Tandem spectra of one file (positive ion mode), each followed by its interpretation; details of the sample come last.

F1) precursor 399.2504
over 40%:
199.0728 [C6H16O5P+] / 299.1614
10 to 40%:
83.0860 [C6H11+] / 98.9845 [H4O4P+] / 101.0964 [C6H13O+] / 143.0103 [C2H8O5P+]
up to 10%:
124.9999 [C2H6O4P+] / 399.2502 [precursor]
Annotation: Composition C18H40O7P+; not identified further. Likely class: Organic phosphoric acids and derivatives. Estimated probability 1.00. tR 10.3 min.

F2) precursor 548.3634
over 40%:
89.0602 [C4H9O2+] / 133.0860 [C6H13O3+]
10 to 40%:
87.0445 [C4H7O2+] / 177.1116 [C8H17O4+] / 503.3056 / 548.3596 [precursor]
up to 10%:
307.9768 / 308.0089 / 390.9703 / 543.4879
Annotation: Ion C24H54NO12+, likely [M+NH4]+ of C24H50O12; structure open. Likely class: Organooxygen compounds. Estimated probability 0.93. tR 4.2 min.
Structure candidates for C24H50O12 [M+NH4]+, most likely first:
  CCOCCOCCOCCOCCOCCOCCOCCOCCOCCOCCOCCO (in silico): 0.13
  none of these: 0.87

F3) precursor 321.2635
over 40%:
89.0602
10 to 40%:
85.1016 [C6H13+] / 133.0862 / 195.1227 [C8H19O5+]
up to 10%:
107.0707 [C4H11O3+] / 151.0968 [C6H15O4+] / 303.1403
Annotation: Composition C17H37O5+; not identified further. Likely class: Organooxygen compounds. Estimated probability 1.00. tR 9.9 min.

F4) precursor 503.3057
over 40%:
89.0602 [C4H9O2+ from *CCOCCO] / 133.0859 [C6H13O3+ from *CCOCCOCCO]
10 to 40%:
177.1121 [C8H17O4+ from *CCOCCOCCOCCO]
up to 10%:
87.0445 [C4H7O2+]
Annotation: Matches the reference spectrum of undecaethylene glycol. Formula C22H46O12, ion [M+H]+, structure OCCOCCOCCOCCOCCOCCOCCOCCOCCOCCOCCO. Compound class: Organooxygen compounds. Possibly an in-source product of F2. tR 4.2 min.

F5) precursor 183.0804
over 40%:
105.0338 [C7H5O+ benzoyl]
10 to 40%:
113.9639 / 183.0803 [precursor]
up to 10%:
131.9743 / 141.9585 / 159.9691
Annotation: [M+H]+ of C13H10O: Benzophenone, O=C(c1ccccc1)c1ccccc1. Likely class: Benzene and substituted derivatives. Estimated probability 0.94. tR 9.5 min.
Structure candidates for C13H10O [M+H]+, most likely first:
  Benzophenone, O=C(c1ccccc1)c1ccccc1: 0.94
  none of these: 0.06

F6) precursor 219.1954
over 40%:
89.0602
10 to 40%:
83.0862 [C6H11+] / 101.0965 [C6H13O+] / 107.0706 [C4H11O3+] / 145.1224 [C8H17O2+ (loss of C4H10O)]
up to 10%:
82.9454 / 163.1329 [C8H19O3+ (loss of C4H8)]
Annotation: Composition C12H27O3+; not identified further. Likely class: Organooxygen compounds. Estimated probability 1.00. tR 9.8 min.

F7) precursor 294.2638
over 40%:
89.0602 / 151.0965 [C6H15O4+]
10 to 40%:
85.1017 [C6H13+] / 133.0860 / 277.2373 [C15H33O4+ (loss of NH3)]
up to 10%:
107.0707 [C4H11O3+] / 215.2007 [C13H27O2+ (loss of C2H9NO2)]
Annotation: Ion C15H36NO4+, likely [M+NH4]+ of C15H32O4; structure open. Likely class: Organooxygen compounds. Estimated probability 0.99. tR 9.9 min.
Structure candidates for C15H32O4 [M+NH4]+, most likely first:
  2-[2-(2-nonoxyethoxy)ethoxy]ethanol, CCCCCCCCCOCCOCCOCCO: 0.45
  2-[2-[2-(7-methyloctoxy)ethoxy]ethoxy]ethanol, CC(C)CCCCCCOCCOCCOCCO: 0.04
  none of these: 0.51

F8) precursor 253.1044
over 40%:
193.0835 [C9H14NaO3+ (loss of C2H4O2)] / 253.1044 [precursor]
up to 10%:
76.9999 [C3H2NaO+] / 111.0809 [C7H11O+] / 171.1025 [C9H15O3+ (loss of C2H3NaO2)] / 173.1069 / 188.9468
Annotation: Ion C11H18NaO5+, likely [M+Na]+ of C11H18O5; structure open. Estimated probability 0.97. tR 5.4 min.

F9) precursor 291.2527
over 40%:
89.0602
10 to 40%:
85.1018 [C6H13+] / 133.0861 / 151.0966 [C6H15O4+]
up to 10%:
95.0860 [C7H11+] / 107.0706 [C4H11O3+]
Annotation: Composition C16H35O4+; not identified further. Likely class: Organooxygen compounds. Estimated probability 1.00. tR 10.3 min.

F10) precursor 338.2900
over 40%:
89.0603 / 133.0860 / 195.1228 [C8H19O5+] / 321.2633
10 to 40%:
85.1018 [C6H13+] / 177.1117
up to 10%:
107.0707 [C4H11O3+] / 151.0966 [C6H15O4+] / 215.2005
Annotation: Ion C17H40NO5+, likely [M+NH4]+ of C17H36O5; structure open. Likely class: Organooxygen compounds. Estimated probability 1.00. tR 10.0 min.
Structure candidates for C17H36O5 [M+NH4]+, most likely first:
  2-[2-[2-(2-nonoxyethoxy)ethoxy]ethoxy]ethanol, CCCCCCCCCOCCOCCOCCOCCO: 0.34
  2-[2-[2-[2-(7-methyloctoxy)ethoxy]ethoxy]ethoxy]ethanol, CC(C)CCCCCCOCCOCCOCCOCCO: 0.06
  none of these: 0.60

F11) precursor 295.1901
over 40%:
85.0289 [C4H5O2+] / 221.1171 [C13H17O3+ (loss of C4H10O)]
10 to 40%:
90.9771 / 101.0237 [C4H5O3+] / 139.1117 [C9H15O+] / 158.9640 / 175.1116 [C12H15O+] / 193.1223 [C12H17O2+] / 203.1065 / 239.1277 [C13H19O4+ (loss of C4H8)] / 295.1909 [precursor]
up to 10%:
133.1010 [C10H13+] / 161.0960 [C11H13O+] / 165.0544 [C9H9O3+]
Annotation: Composition C17H27O4+; not identified further. Estimated probability 1.00. tR 9.5 min.

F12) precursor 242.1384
over 40%:
122.0966 [C8H12N+] / 196.1331 [C11H18NO2+ (loss of CH2O2)] / 242.1385 [precursor]
10 to 40%:
95.0860 [C7H11+] / 150.0913 [C9H12NO+ (loss of C3H8O3)]
up to 10%:
80.0500 [C5H6N+] / 123.0807 [C8H11O+] / 154.0861 [C8H12NO2+ (loss of C4H8O2)] / 168.1018 [C9H14NO2+ (loss of C3H6O2)] / 196.0970 [C10H14NO3+ (loss of C2H6O)]
Annotation: Ion C12H20NO4+, likely [M+H]+ of C12H19NO4; structure open. Likely class: Carboxylic acids and derivatives. Estimated probability 0.92. tR 3.7 min.
Structure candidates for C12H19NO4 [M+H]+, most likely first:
  C=C(C)C1CNC(C(=O)O)C1CC(=O)OCC (in silico): 0.14
  C=C(C)C1CNC(C(=O)OC)C1CC(=O)OC: 0.04
  none of these: 0.82

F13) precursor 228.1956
over 40%:
81.0704 [C6H9+] / 95.0859 [C7H11+] / 109.1015 [C8H13+] / 163.9402 / 175.1480 [C13H19+ (loss of 2 H2O + NH3)] / 181.9506
10 to 40%:
83.0861 [C6H11+] / 90.9771 / 97.1015 [C7H13+] / 128.9508 / 133.1014 [C10H13+ (loss of C3H13NO2)] / 146.9612 / 186.9563 / 193.1588 [C13H21O+ (loss of H2O + NH3)]
Annotation: Composition C13H26NO2+; not identified further. Estimated probability 1.00. tR 9.3 min.

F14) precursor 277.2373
over 40%:
89.0602
10 to 40%:
85.1017 [C6H13+] / 133.0860 / 151.0964 [C6H15O4+]
up to 10%:
107.0705 [C4H11O3+]
Annotation: Composition C15H33O4+; not identified further. Likely class: Organooxygen compounds. Estimated probability 1.00. tR 9.9 min.

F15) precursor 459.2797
over 40%:
89.0602 [C4H9O2+ from *CCOCCO] / 133.0860 [C6H13O3+ from *CCOCCOCCO]
10 to 40%:
177.1121 [C8H17O4+ from *CCOCCOCCOCCO]
up to 10%:
87.0446 [C4H7O2+]
Annotation: [M+H]+ of C20H42O11: decaethylene glycol, OCCOCCOCCOCCOCCOCCOCCOCCOCCOCCO. Likely class: Organooxygen compounds. Estimated probability 0.92. tR 4.0 min.
Structure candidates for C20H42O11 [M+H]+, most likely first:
  decaethylene glycol, OCCOCCOCCOCCOCCOCCOCCOCCOCCOCCO: 0.92
  none of these: 0.08

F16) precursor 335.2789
over 40%:
89.0602
10 to 40%:
85.1018 [C6H13+] / 133.0859 / 195.1227 [C8H19O5+]
up to 10%:
107.0706 [C4H11O3+] / 151.0966 [C6H15O4+] / 177.1120 / 221.1169 / 245.0638
Annotation: Ion C18H39O5+, likely [M+H]+ of C18H38O5; structure open. Likely class: Organooxygen compounds. Estimated probability 0.99. tR 10.3 min.
Structure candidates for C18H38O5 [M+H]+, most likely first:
  2-[2-[2-(2-decoxyethoxy)ethoxy]ethoxy]ethanol, CCCCCCCCCCOCCOCCOCCOCCO: 0.45
  2-[2-[2-[2-(3-methylnonoxy)ethoxy]ethoxy]ethoxy]ethanol, CCCCCCC(C)CCOCCOCCOCCOCCO: 0.04
  none of these: 0.51

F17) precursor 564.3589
over 40%:
89.0602 [C4H9O2+ from *CCOCCO] / 133.0859 [C6H13O3+ from *CCOCCOCCO]
10 to 40%:
87.0446 [C4H7O2+] / 177.1121 [C8H17O4+ from *CCOCCOCCOCCO]
up to 10%:
547.3324 [C24H51O13+ (loss of NH3)]
Annotation: dodecaethylene glycol, C24H50O13, [M+NH4]+, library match (level 2). SMILES O(CCOCCOCCO)CCOCCOCCOCCOCCOCCOCCOCCOCCO. Compound class: Organic oxygen compounds > Organooxygen compounds. tR 4.3 min.

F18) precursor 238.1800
over 40%:
165.0909 [C10H13O2+ (loss of C4H11N)] / 221.1536 [C14H21O2+ (loss of NH3)]
10 to 40%:
151.0754 [C9H11O2+ (loss of C5H13N)]
up to 10%:
137.0600 [C8H9O2+] / 137.0964 [C9H13O+] / 147.0798
Annotation: Composition C14H24NO2+; not identified further. Estimated probability 1.00. tR 10.1 min.

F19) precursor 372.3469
over 40%:
81.0704 [C6H9+] / 83.0861 [C6H11+] / 90.9770 / 95.0859 [C7H11+] / 97.1016 [C7H13+] / 109.1014 [C8H13+] / 111.1171 [C8H15+] / 283.2631 [C18H35O2+ (loss of C4H11NO)] / 319.2991
10 to 40%:
121.1015 [C9H13+] / 123.1167 [C9H15+] / 301.2888 [C22H37+ (loss of H9NO3)] / 354.3366 [C22H44NO2+ (loss of H2O)] / 355.3212 [C22H43O3+ (loss of NH3)]
Annotation: Composition C22H46NO3+; not identified further. Estimated probability 1.00. tR 10.4 min.

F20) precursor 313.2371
over 40%:
85.1016 [C6H13+] / 95.0860 [C7H11+] / 113.0964 [C7H13O+] / 277.2156 / 295.2266 [C18H31O3+ (loss of H2O)]
10 to 40%:
81.0705 [C6H9+] / 93.0703 [C7H9+] / 121.1015 [C9H13+] / 139.1119 [C9H15O+] / 147.1171 [C11H15+] / 165.1274 [C11H17O+] / 167.1067 [C10H15O2+] / 185.1178 [C10H17O3+] / 248.9002
Annotation: Composition C18H33O4+; not identified further. Estimated probability 0.99. tR 9.0 min.

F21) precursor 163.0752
over 40%:
105.0338 [C7H5O+ (loss of C3H6O)]
10 to 40%:
163.0758 [precursor]
up to 10%:
122.0715
Annotation: Ion C10H11O2+, likely [M+H]+ of C10H10O2; structure open. Estimated probability 0.98. tR 10.4 min.
Structure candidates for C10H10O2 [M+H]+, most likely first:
  Benzoylacetone, CC(=O)CC(=O)c1ccccc1: 0.41
  Allyl benzoate, C=CCOC(=O)c1ccccc1: 0.13
  1-(7-methoxycyclohepta-1,3,4,6-tetraen-1-yl)ethanone, COC1=CC=C=CC=C1C(C)=O: 0.11
  none of these: 0.35

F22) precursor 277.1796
over 40%:
235.1691 [C15H23O2+ (loss of C2H2O)] / 277.1795 [precursor]
10 to 40%:
212.9461
up to 10%:
84.9602 / 179.1065 [C11H15O2+ (loss of C6H10O)] / 230.9567 / 259.1148
Annotation: Composition C17H25O3+; not identified further. Estimated probability 0.99. tR 9.0 min.

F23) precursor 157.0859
over 40%:
111.0807 [C7H11O+ (loss of CH2O2)] / 139.0753 [C8H11O2+ (loss of H2O)] / 157.0858 [precursor]
10 to 40%:
93.0703 [C7H9+ (loss of CH2O2 + H2O)] / 97.0288 / 97.0652 [C6H9O+ (loss of C2H4O2)] / 115.0392 / 115.0756 [C6H11O2+ (loss of C2H2O)]
up to 10%:
91.0546
Annotation: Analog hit: 3,4-dihydroxyphenylglycol | OCC(O)c1ccc(O)c(O)c1 | [M+H-H2O]+ | delta +4.0313 | +H4. That gives C8H13O3+. Treat the relationship as a lead only. tR 4.7 min.

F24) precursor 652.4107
over 40%:
89.0602 [C4H9O2+] / 133.0859 [C6H13O3+]
10 to 40%:
87.0445 [C4H7O2+] / 177.1120 [C8H17O4+]
up to 10%:
131.0703 [C6H11O3+] / 635.3855 [C28H59O15+ (loss of NH3)]
Annotation: Tentative: HO-PEG14-OH (C28H58O15, [M+NH4]+), OCCOCCOCCOCCOCCOCCOCCOCCOCCOCCOCCOCCOCCOCCO, or a close isomer. tR 4.7 min.

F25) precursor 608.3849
over 40%:
89.0602 [C4H9O2+] / 133.0859 [C6H13O3+]
10 to 40%:
87.0445 [C4H7O2+] / 177.1120 [C8H17O4+]
up to 10%:
131.0702 / 591.3580
Annotation: C26H54O14, [M+NH4]+: HO-PEG13-OH or an isomer (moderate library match). OCCOCCOCCOCCOCCOCCOCCOCCOCCOCCOCCOCCOCCO. tR 4.5 min.

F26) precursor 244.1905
over 40%:
226.1799 [C13H24NO2+ (loss of H2O)]
10 to 40%:
163.1479 [C12H19+ (loss of CH7NO3)] / 180.1746 [C12H22N+ (loss of CH2O2 + H2O)]
up to 10%:
81.0704 [C6H9+] / 83.0861 [C6H11+] / 95.0860 [C7H11+] / 97.1016 [C7H13+] / 107.0859 [C8H11+] / 121.1013 [C9H13+] / 173.1324 [C13H17+ (loss of H9NO3)] / 181.1585 [C12H21O+ (loss of CH5NO2)] / 198.1851 [C12H24NO+ (loss of CH2O2)] / 208.1692 [C13H22NO+ (loss of 2 H2O)]
Annotation: Ion C13H26NO3+, likely [M+H]+ of C13H25NO3; structure open. Likely class: Fatty Acyls. Estimated probability 0.99. tR 7.3 min.
Structure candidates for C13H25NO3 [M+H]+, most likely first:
  13-amino-13-oxotridecanoic acid, NC(=O)CCCCCCCCCCCC(=O)O (in silico): 0.21
  none of these: 0.79

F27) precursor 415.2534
over 40%:
89.0602 [C4H9O2+] / 133.0860 [C6H13O3+]
10 to 40%:
177.1122 [C8H17O4+]
up to 10%:
87.0445 [C4H7O2+]
Annotation: C18H38O10, [M+H]+: Nonaethylene glycol or an isomer (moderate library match). OCCOCCOCCOCCOCCOCCOCCOCCOCCO. Class: Organic oxygen compounds / Organooxygen compounds. tR 3.8 min.

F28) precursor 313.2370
over 40%:
85.1017 [C6H13+] / 113.0963 [C7H13O+] / 277.2161 [C18H29O2+ (loss of 2 H2O)] / 295.2266 [C18H31O3+ (loss of H2O)]
10 to 40%:
81.0703 [C6H9+] / 95.0859 [C7H11+] / 121.1014 [C9H13+] / 139.1120 [C9H15O+] / 155.1064 [C9H15O2+] / 165.1275 [C11H17O+] / 167.1071 [C10H15O2+] / 183.1379 [C11H19O2+] / 248.9004 / 266.9106
Annotation: Composition C18H33O4+; not identified further. Estimated probability 0.99. tR 8.2 min.

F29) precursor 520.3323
over 40%:
89.0602 [C4H9O2+ from *CCOCCO] / 133.0859 [C6H13O3+ from *CCOCCOCCO]
10 to 40%:
177.1120 [C8H17O4+ from *CCOCCOCCOCCO] / 503.3057
up to 10%:
87.0445 [C4H7O2+]
Annotation: Putatively undecaethylene glycol (C22H46O12, [M+NH4]+): OCCOCCOCCOCCOCCOCCOCCOCCOCCOCCOCCO Stereochemistry is not determined. (Organic oxygen compounds / Organooxygen compounds). tR 4.2 min.

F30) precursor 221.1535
over 40%:
165.0910 [C10H13O2+ (loss of C4H8)]
10 to 40%:
90.9771 / 119.0858 [C9H11+] / 137.0598 [C8H9O2+ (loss of C6H12)] / 137.0962 [C9H13O+ (loss of C5H8O)] / 147.0806 [C10H11O+ (loss of C4H10O)] / 151.0753 [C9H11O2+ (loss of C5H10)] / 221.1537 [precursor]
up to 10%:
175.1481 [C13H19+ (loss of CH2O2)]
Annotation: Composition C14H21O2+; not identified further. Estimated probability 1.00. tR 10.1 min.

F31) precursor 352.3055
over 40%:
89.0602 / 133.0860 / 195.1226 [C8H19O5+] / 335.2788
10 to 40%:
85.1017 [C6H13+]
up to 10%:
107.0706 [C4H11O3+] / 151.0964 [C6H15O4+] / 155.1431 [C10H19O+] / 177.1120 / 185.1533 [C11H21O2+] / 229.2157
Annotation: Ion C18H42NO5+, likely [M+NH4]+ of C18H38O5; structure open. Likely class: Organooxygen compounds. Estimated probability 0.99. tR 10.3 min.
Structure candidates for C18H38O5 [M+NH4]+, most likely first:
  2-[2-[2-(2-decoxyethoxy)ethoxy]ethoxy]ethanol, CCCCCCCCCCOCCOCCOCCOCCO: 0.37
  2-[2-[2-[2-(8-methylnonoxy)ethoxy]ethoxy]ethoxy]ethanol, CC(C)CCCCCCCOCCOCCOCCOCCO: 0.05
  none of these: 0.58

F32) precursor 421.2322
over 40%:
421.2324 [precursor]
10 to 40%:
146.9817 [C2H5NaO4P+] / 321.1435
up to 10%:
80.9484 / 90.9771 / 141.0886 [C6H14NaO2+] / 158.9640 / 203.0443 [C6H13NaO4P+] / 216.9227 / 221.0548 [C6H15NaO5P+] / 226.9512
Annotation: Ion C18H39NaO7P+, likely [M+Na]+ of C18H39O7P; structure open. Likely class: Organic phosphoric acids and derivatives. Estimated probability 1.00. tR 10.4 min.
Structure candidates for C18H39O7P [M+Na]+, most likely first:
  Tri(butoxyethyl)phosphate, CCCCOCCOP(=O)(OCCOCCCC)OCCOCCCC: 0.17
  none of these: 0.83

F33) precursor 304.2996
over 40%:
91.0547 [C7H7+] / 304.2998 [precursor]
10 to 40%:
212.2372 [C14H30N+ (loss of C7H8)]
up to 10%:
90.9771
Annotation: Composition C21H38N+; not identified further. Likely class: Benzene and substituted derivatives. Estimated probability 1.00. tR 10.2 min.

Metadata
Acquired on: Q Exactive
Study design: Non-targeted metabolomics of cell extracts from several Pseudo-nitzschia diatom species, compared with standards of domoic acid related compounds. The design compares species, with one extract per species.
Method: Q Exactive, positive mode, top5 DDA
Run type: standard
Material: standard kainic acid
Study: Pseudonitzschia Cell Extracts 191228
